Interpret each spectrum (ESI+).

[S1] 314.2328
314.234 100 C17H32NO4+ precursor
85.028 23 C4H5O2+
255.162 14
144.103 3 C7H14NO2+
97.063 2
153.130 2
297.122 2
256.163 2
274.998 2
181.086 2
ID: Composition C17H32NO4+; not identified further. Observed at 309 s.

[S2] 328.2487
328.246 100 C18H34NO4+ precursor
85.028 63 C4H5O2+
269.179 14
167.146 13
134.100 11
119.086 10 C9H11+
135.082 10
284.022 9
206.973 9
109.102 9 C8H13+
ID: Composition C18H34NO4+; not identified further. Observed at 334 s.

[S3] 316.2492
316.249 100 C17H34NO4+ precursor
85.028 57 C4H5O2+
257.176 18
86.033 6
144.103 4
155.147 3
94.033 2
156.145 2
ID: [M+H]+ of CAR 10:0, C17H33NO4 (rule-based lipid annotation). Branching and the place of the chain on the backbone are not determined. Observed at 332 s.

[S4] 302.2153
165.163 100 C12H21+
285.188 54 C16H29O2S+ (loss of NH3)
207.175 53 C14H23O+ (loss of C2H9NOS)
189.162 39
95.086 32 C7H11+
109.102 28
302.219 19
286.191 14
166.165 13
83.086 12 C6H11+
ID: Composition C16H32NO2S+; not identified further. Observed at 377 s.

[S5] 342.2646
342.264 100 C19H36NO4+ precursor
85.028 63 C4H5O2+
283.191 12 C16H27O4+ (loss of C3H9N)
158.927 7
323.231 7
137.058 6
152.003 6
206.966 6
207.053 6
297.249 6
ID: [M+H]+ of CAR 12:1, C19H35NO4 (rule-based lipid annotation). The chain is known only by its carbons and double bonds. Observed at 358 s.

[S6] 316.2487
316.249 100 C17H34NO4+ precursor
85.028 37 C4H5O2+
257.175 10 C14H25O4+ (loss of C3H9N)
155.143 4 C10H19O+
258.178 2
144.102 2 C7H14NO2+
86.031 1
ID: Lipid: CAR 10:0 (C17H33NO4, [M+H]+). Observed at 333 s.

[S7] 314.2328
314.234 100 C17H32NO4+ precursor
85.029 37 C4H5O2+
255.160 10
135.118 3
144.102 3 C7H14NO2+
86.032 2
153.129 1
256.163 1
ID: CAR 10:1, C17H31NO4, [M+H]+; acylcarnitine by its class-specific fragments. Observed at 307 s.

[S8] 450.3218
414.300 100 C26H40NO3+ (loss of 2 H2O)
432.312 22 C26H42NO4+ (loss of H2O)
339.268 21 C24H35O+
415.302 18
201.163 10 C15H21+
321.260 9
340.273 7
161.133 7 C12H17+
215.181 6
158.081 6 C7H12NO3+
ID: Level 3: C26H43NO5 | [M+H]+ | Glycoursodeoxycholic acid or isomer | CC(CCC(=O)NCC(=O)O)C1CCC2C3C(O)CC4CC(O)CCC4(C)C3CCC12C. Observed at 370 s.

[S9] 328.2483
328.248 100 C18H34NO4+ precursor
85.028 53 C4H5O2+
269.178 22
145.050 7 C6H9O4+
312.146 5
215.089 5
294.280 4
119.085 4 C9H11+
203.019 4
246.120 3
ID: Composition C18H34NO4+; not identified further. Class: Fatty Acyls. Observed at 331 s.

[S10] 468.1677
468.168 100 C21H27N5NaO4S+ precursor
369.063 67 C15H14N4NaO4S+ (loss of C6H13N)
343.086 33 C16H15N4O3S+
370.070 27 C15H15N4NaO4S+•
371.059 15
412.274 9
191.141 8 C11H20NaO+
396.677 8
212.103 7 C9H14N3O3+
289.185 7 C18H27NS+•
ID: C21H27N5NaO4S+; most likely C21H27N5O4S as [M+Na]+. No structure assigned. Observed at 334 s.

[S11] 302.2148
165.164 100 C12H21+
207.174 71 C14H23O+ (loss of C2H9NOS)
285.190 69
189.164 66 C14H21+
81.070 25 C6H9+
95.086 22 C7H11+
123.117 20 C9H15+
109.102 19 C8H13+
302.214 18 C16H32NO2S+ precursor
208.178 17
ID: Composition C16H32NO2S+; not identified further. Observed at 376 s.

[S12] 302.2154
165.164 100 C12H21+
189.164 85 C14H21+
285.189 60 C16H29O2S+ (loss of NH3)
207.177 42
95.086 30 C7H11+
81.070 26 C6H9+
109.102 23 C8H13+
166.169 20
97.102 20 C7H13+
286.191 18
ID: Composition C16H32NO2S+; not identified further. Observed at 375 s.

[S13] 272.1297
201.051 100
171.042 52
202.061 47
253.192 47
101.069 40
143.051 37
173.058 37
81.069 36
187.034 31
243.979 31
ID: Unknown. Observed at 349 s.

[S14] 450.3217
414.301 100 C26H40NO3+ (loss of 2 H2O)
415.304 29
432.312 25
339.268 12 C24H35O+
416.307 6
158.081 5 C7H12NO3+ (piece *C(C)CCC(=O)NCC(=O)O)
433.314 5
201.164 5 C15H21+
175.148 4 C13H19+
321.258 3 C24H33+
ID: C26H43NO5, seen as [M+H]+. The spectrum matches Glycoursodeoxycholic acid, O=C(CCC(C)C1CCC2C3C(O)CC4CC(O)CCC4(C)C3CCC12C)NCC(=O)O (MSI level 2). Observed at 371 s.

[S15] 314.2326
314.231 100 C17H32NO4+ precursor
85.028 24 C4H5O2+
255.159 21 C14H23O4+ (loss of C3H9N)
153.131 8
171.139 5 C10H19O2+
256.163 4
157.049 3 C7H9O4+
300.101 3
253.111 3
190.124 3
ID: Composition C17H32NO4+; not identified further. Observed at 303 s.

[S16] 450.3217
414.301 100 C26H40NO3+ (loss of 2 H2O)
415.303 27
432.311 13 C26H42NO4+ (loss of H2O)
339.270 10
321.258 6 C24H33+
215.180 5 C16H23+
416.305 4
450.320 4 C26H44NO5+ precursor
211.149 3 C16H19+
ID: [M+H]+ of Glycoursodeoxycholic acid (C26H43NO5); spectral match. C12CC(O)CCC1(C)C1CCC3(C)C(C(C)CCC(=O)NCC(=O)O)CCC3C1C(O)C2 The spectrum does not separate it from Glycohyodeoxycholic acid (CC(CCC(=O)NCC(=O)O)C1CCC2C3CC(O)C4CC(O)CCC4(C)C3CCC12C). Observed at 379 s.

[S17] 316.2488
316.248 100 C17H34NO4+ precursor
85.028 36 C4H5O2+
257.175 11 C14H25O4+ (loss of C3H9N)
144.102 3 C7H14NO2+
155.145 2
86.032 1
258.182 1
ID: Lipid: CAR 10:0 (C17H33NO4, [M+H]+). The spectrum gives chain length, not branching or attachment site. Observed at 332 s.

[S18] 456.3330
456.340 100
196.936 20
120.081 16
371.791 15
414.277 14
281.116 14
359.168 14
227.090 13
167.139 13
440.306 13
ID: Not annotated. Observed at 382 s.

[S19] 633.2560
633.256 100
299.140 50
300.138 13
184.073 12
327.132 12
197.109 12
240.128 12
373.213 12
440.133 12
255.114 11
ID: Not annotated. Observed at 369 s.

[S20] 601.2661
299.140 100 C17H19N2O3+
300.143 25
303.134 18 C16H19N2O4+
301.152 12 C14H23NO6+•
243.112 10 C14H15N2O2+
302.155 7 C21H20NO+
601.264 6 C33H37N4O7+ precursor
301.119 6 C16H17N2O4+
227.120 5
271.146 5
ID: Composition C33H37N4O7+; not identified further. Class: Tetrapyrroles and derivatives. Observed at 353 s.

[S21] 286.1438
286.145 100 C17H20NO3+ precursor
201.055 58 C12H9O3+ (piece *C(=O)C=CC=Cc1ccc2c(c1)OCO2)
135.044 12 C8H7O2+
171.044 8 C11H7O2+
202.059 7
115.054 7 C9H7+
143.049 7 C10H7O+
173.060 3 C11H9O2+ (piece *C=CC=Cc1ccc2c(c1)OCO2)
112.077 2 C6H10NO+ (piece *C(=O)N1CCCCC1)
159.045 2 C10H7O2+
ID: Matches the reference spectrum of Piperine. Formula C17H19NO3, ion [M+H]+, structure O=C(C=CC=Cc1ccc2c(c1)OCO2)N1CCCCC1. Observed at 386 s.

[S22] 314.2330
314.233 100 C17H32NO4+ precursor
85.029 38 C4H5O2+
255.160 12
144.102 4 C7H14NO2+
135.119 2
153.130 2
256.163 1
86.033 1
ID: [M+H]+ of CAR 10:1, C17H31NO4 (rule-based lipid annotation). Observed at 308 s.

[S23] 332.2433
332.244 100 C17H34NO5+ precursor
85.029 32 C4H5O2+
145.049 5 C6H9O4+
144.098 4
123.080 3 C8H11O+
153.129 3
255.169 2
111.046 2
177.010 2
164.979 2
ID: Composition C17H34NO5+; not identified further. Class: Fatty Acyls. Observed at 270 s.

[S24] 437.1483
235.098 100 C14H11N4+ (piece *Cc1ccc(-c2ccccc2-c2nn[nH]n2)cc1)
207.093 100 C13H16Cl+
190.066 23 C14H8N+
180.081 18 C13H10N+
206.083 16
208.095 14
437.150 13 C22H22ClN6O2+ precursor
178.077 12 C14H10+•
236.100 11
192.070 9
ID: Neutral formula C22H21ClN6O2 ([M+H]+); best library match Losartan carboxylic acid, SMILES CCCCc1nc(Cl)c(C(=O)O)n1Cc1ccc(-c2ccccc2-c2nn[nH]n2)cc1. Observed at 356 s.

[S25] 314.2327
314.233 100 C17H32NO4+ precursor
85.029 50 C4H5O2+
255.158 18
297.121 5
300.112 4
153.128 4 C10H17O+
263.167 4
256.162 3
137.011 3
202.107 3 C9H16NO4+
ID: Composition C17H32NO4+; not identified further. Class: Fatty Acyls. Observed at 304 s.

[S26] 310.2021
310.202 100 C17H28NO4+ precursor
85.028 46 C4H5O2+
251.129 14 C14H19O4+ (loss of C3H9N)
121.101 7 C9H13+
149.097 4
107.050 3
93.069 2 C7H9+
252.128 2
86.033 2
144.103 1
ID: Lipid: CAR 10:3 (C17H27NO4, [M+H]+). Observed at 267 s.

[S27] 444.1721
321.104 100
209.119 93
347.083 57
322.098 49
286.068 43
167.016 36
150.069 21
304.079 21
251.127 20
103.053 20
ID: Not annotated. Observed at 318 s.

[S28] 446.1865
321.102 100 C14H17N4O3S+
347.082 27 C15H15N4O4S+ (loss of C6H13N)
167.016 15 C8H7O2S+
100.112 13 C6H14N+
286.065 12 C14H12N3O2S+
322.104 12
304.076 8
348.084 6
323.102 4 C18H15N2O4+
256.110 4
ID: C21H28N5O4S+; most likely C21H27N5O4S as [M+H]+. No structure assigned. Observed at 337 s.

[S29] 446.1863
321.102 100
347.081 37 C15H15N4O4S+ (loss of C6H13N)
167.016 23 C8H7O2S+
100.112 17 C6H14N+
322.105 16
286.065 11 C14H12N3O2S+
304.076 9 C14H14N3O3S+
348.088 6
323.100 5
240.116 3
ID: C21H28N5O4S+; most likely C21H27N5O4S as [M+H]+. No structure assigned. Observed at 336 s.

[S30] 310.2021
310.203 100 C17H28NO4+ precursor
85.029 52 C4H5O2+
251.128 15 C14H19O4+ (loss of C3H9N)
121.101 7 C9H13+
144.102 5 C7H14NO2+
149.097 5
93.071 3
252.130 2
111.045 2
79.056 2
ID: [M+H]+ of CAR 10:3, C17H27NO4 (rule-based lipid annotation). Observed at 266 s.

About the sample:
Sample origin: Homo sapiens
Instrument: maXis 4G
Preparation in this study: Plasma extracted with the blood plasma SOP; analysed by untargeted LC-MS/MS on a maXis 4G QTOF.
Clinical group: healthy
Material: blood plasma
Study: Nobel twin study blood plasma
Accession: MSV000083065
